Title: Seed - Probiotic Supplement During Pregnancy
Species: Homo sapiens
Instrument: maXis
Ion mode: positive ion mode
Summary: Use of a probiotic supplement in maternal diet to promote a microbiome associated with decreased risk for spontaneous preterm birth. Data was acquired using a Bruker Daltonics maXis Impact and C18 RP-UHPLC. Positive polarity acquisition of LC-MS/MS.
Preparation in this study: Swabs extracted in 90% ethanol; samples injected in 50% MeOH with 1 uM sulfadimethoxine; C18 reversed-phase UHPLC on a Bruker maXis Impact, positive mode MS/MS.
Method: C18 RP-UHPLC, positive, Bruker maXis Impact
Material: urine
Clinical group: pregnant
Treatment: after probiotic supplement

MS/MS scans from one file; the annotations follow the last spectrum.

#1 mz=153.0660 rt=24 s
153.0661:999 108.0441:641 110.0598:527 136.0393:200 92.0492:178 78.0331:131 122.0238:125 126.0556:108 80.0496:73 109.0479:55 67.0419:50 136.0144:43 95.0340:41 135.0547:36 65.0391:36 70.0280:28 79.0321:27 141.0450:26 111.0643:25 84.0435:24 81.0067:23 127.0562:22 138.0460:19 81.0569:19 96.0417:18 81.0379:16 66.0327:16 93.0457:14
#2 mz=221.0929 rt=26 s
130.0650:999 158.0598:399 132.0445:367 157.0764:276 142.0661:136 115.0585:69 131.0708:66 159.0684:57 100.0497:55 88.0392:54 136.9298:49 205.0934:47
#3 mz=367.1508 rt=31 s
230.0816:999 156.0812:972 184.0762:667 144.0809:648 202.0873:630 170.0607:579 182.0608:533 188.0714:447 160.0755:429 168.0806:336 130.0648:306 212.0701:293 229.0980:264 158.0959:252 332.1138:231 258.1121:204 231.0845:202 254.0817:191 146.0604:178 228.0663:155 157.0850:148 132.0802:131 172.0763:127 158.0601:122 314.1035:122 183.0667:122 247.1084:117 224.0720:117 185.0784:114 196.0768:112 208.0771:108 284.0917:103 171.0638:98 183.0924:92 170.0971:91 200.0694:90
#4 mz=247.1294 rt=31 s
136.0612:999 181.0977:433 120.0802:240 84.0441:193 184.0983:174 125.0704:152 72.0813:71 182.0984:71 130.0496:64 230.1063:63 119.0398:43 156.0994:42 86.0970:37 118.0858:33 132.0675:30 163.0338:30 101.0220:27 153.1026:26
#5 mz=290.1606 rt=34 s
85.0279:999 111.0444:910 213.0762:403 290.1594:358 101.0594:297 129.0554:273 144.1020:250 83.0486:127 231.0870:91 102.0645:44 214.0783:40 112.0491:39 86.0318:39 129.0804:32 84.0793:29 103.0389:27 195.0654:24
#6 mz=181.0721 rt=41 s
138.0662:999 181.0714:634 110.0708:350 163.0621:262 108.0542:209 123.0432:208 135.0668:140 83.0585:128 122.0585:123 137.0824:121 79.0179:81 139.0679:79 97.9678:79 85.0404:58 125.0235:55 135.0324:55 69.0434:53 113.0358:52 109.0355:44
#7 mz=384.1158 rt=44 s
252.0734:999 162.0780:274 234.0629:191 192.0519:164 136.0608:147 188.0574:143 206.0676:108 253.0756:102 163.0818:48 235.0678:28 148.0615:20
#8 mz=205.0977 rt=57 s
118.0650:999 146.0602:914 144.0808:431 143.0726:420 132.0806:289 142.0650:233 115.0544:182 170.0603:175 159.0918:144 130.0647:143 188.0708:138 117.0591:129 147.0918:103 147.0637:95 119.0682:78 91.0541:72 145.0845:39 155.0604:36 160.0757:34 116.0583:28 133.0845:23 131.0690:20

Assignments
1 (153.0660): [M+H]+ of C7H8N2O2: N1-Methyl-2-pyridone-5-carboxamide, Cn1cc(C(N)=O)ccc1=O.
Structure candidates for C7H8N2O2 [M+H]+, most likely first: N1-Methyl-2-pyridone-5-carboxamide, Cn1cc(C(N)=O)ccc1=O, p=0.97; none of these, p=0.03
Assigned peaks: 65.0391 C5H5+ loss of C2H4N2O2; 70.0280 C3H4NO+ loss of C4H5NO; 78.0331 C5H4N+ loss of C2H5NO2; 80.0496 C5H6N+ loss of C2H3NO2; 92.0492 C6H6N+ loss of CH3NO2; 108.0441 C6H6NO+ loss of CH3NO; 110.0598 C6H8NO+ loss of HNCO; 122.0238 C6H4NO2+ loss of CH5N; 126.0556 C6H8NO2+ loss of HCN; 135.0547 C7H7N2O+ loss of H2O; 136.0393 C7H6NO2+ loss of NH3; 153.0661 C7H9N2O2+ (precursor)
2 (221.0929): Likely formula C11H12N2O3 ([M+H]+, ion C11H13N2O3+). Likely class: Indoles and derivatives.
Structure candidates for C11H12N2O3 [M+H]+, most likely first: Oxindolylalanine, NC(CC1C(=O)Nc2ccccc21)C(=O)O, p=0.39; 2-amino-3-(3-hydroxyindol-3-yl)propanoic acid, NC(CC1(O)C=Nc2ccccc21)C(=O)O, p=0.05; 2-(3-amino-2-oxo-3,4-dihydro-1H-quinolin-4-yl)acetic acid, NC1C(=O)Nc2ccccc2C1CC(=O)O, p=0.04; NC1CC2(O)C(O)c3ccccc3N2C1=O (in silico), p=0.03; none of these, p=0.49
Assigned peaks: 88.0392 C3H6NO2+; 130.0650 C9H8N+ loss of C2H5NO3; 132.0445 C8H6NO+ loss of C3H7NO2; 142.0661 C10H8N+ loss of CH5NO3; 157.0764 C10H9N2+ loss of CH2O2 + H2O; 158.0598 C10H8NO+ loss of CH5NO2
3 (367.1508): [M+H]+ of C17H22N2O7. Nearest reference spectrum 1-beta-D-Glucopyranosyl-L-tryptophan, NC(Cc1cn(C2OC(CO)C(O)C(O)C2O)c2ccccc12)C(=O)O; the fit is partial, so an isomer is as likely.
Assigned peaks: 130.0648 C9H8N+; 132.0802 C9H10N+; 144.0809 C10H10N+; 146.0604 C9H8NO+; 156.0812 C11H10N+; 158.0959 C11H12N+; 160.0755 C10H10NO+; 168.0806 C12H10N+; 170.0607 C11H8NO+; 170.0971 C12H12N+; 182.0608 C12H8NO+; 183.0924 C12H11N2+; 184.0762 C12H10NO+; 188.0714 C11H10NO2+; 200.0694 C12H10NO2+; 202.0873 C12H12NO2+; 229.0980 C13H13N2O2+; 230.0816 C13H12NO3+; 258.1121 C15H16NO3+; 314.1035 C17H16NO5+ loss of 2 H2O + NH3; 332.1138 C17H18NO6+ loss of H2O + NH3
4 (247.1294): Likely formula C10H18N2O5 ([M+H]+, ion C10H19N2O5+).
Structure candidates for C10H18N2O5 [M+H]+, most likely first: gamma-glutamylvaline, CC(C)C(NC(=O)CCC(N)C(=O)O)C(=O)O, p=0.27; 2-amino-5-[[(1S)-1-carboxybutyl]amino]-5-oxopentanoic acid, CCCC(NC(=O)CCC(N)C(=O)O)C(=O)O, p=0.07; none of these, p=0.66
Assigned peaks: 72.0813 C4H10N+; 84.0441 C4H6NO+; 120.0802 C8H10N+; 125.0704 C6H9N2O+; 130.0496 C5H8NO3+; 136.0612 C4H10NO4+; 181.0977 C9H13N2O2+ loss of CH6O3
5 (290.1606): C13H23NO6, seen as [M+H]+: CAR 6:1;O2.
Assigned peaks: 83.0486 C5H7O+; 85.0279 C4H5O2+; 101.0594 C5H9O2+; 103.0389 C4H7O3+; 111.0444 C6H7O2+; 129.0554 C6H9O3+; 144.1020 C7H14NO2+; 195.0654 C10H11O4+ loss of C3H13NO2; 213.0762 C10H13O5+ loss of C3H11NO; 231.0870 C10H15O6+ loss of C3H9N; 290.1594 C13H24NO6+ (precursor)
6 (181.0721): [M+H]+ of Theobromine (C7H8N4O2); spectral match. Cn1cnc2c1c(=O)[nH]c(=O)n2C.
Assigned peaks: 110.0708 C5H8N3+ loss of C2HNO2; 122.0585 C5H6N4+•; 135.0668 C6H7N4+ loss of CH2O2; 137.0824 C6H9N4+ loss of CO2; 138.0662 C6H8N3O+ loss of HNCO; 163.0621 C7H7N4O+ loss of H2O; 181.0714 C7H9N4O2+ (precursor)
7 (384.1158): [M+H]+, C14H17N5O8, OCC1OC(n2cnc3c(NC(CC(=O)O)C(=O)O)ncnc32)C(O)C1O, S-N6-succinyladenosine [level 2] No standard was run, so an isomer is possible.
Assigned peaks: 148.0615 C6H6N5+; 162.0780 C7H8N5+; 188.0574 C8H6N5O+; 192.0519 C7H6N5O2+; 206.0676 C8H8N5O2+; 234.0629 C9H8N5O3+; 252.0734 C9H10N5O4+
8 (205.0977): Tryptophan, C11H12N2O2, [M+H]+, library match (level 2). SMILES NC(Cc1c[nH]c2ccccc12)C(=O)O.
Assigned peaks: 91.0541 C7H7+; 115.0544 C9H7+ loss of C2H6N2O2; 118.0650 C8H8N+ loss of C3H5NO2; 130.0647 C9H8N+ indolylmethyl (quinolinium); 132.0806 C9H10N+ loss of C2H3NO2; 142.0650 C10H8N+ loss of CH5NO2; 143.0726 C10H9N+•; 144.0808 C10H10N+ loss of CH3NO2; 146.0602 C9H8NO+ loss of C2H5NO; 159.0918 C10H11N2+ tryptophan immonium; 170.0603 C11H8NO+ loss of H2O + NH3; 188.0708 C11H10NO2+ loss of NH3
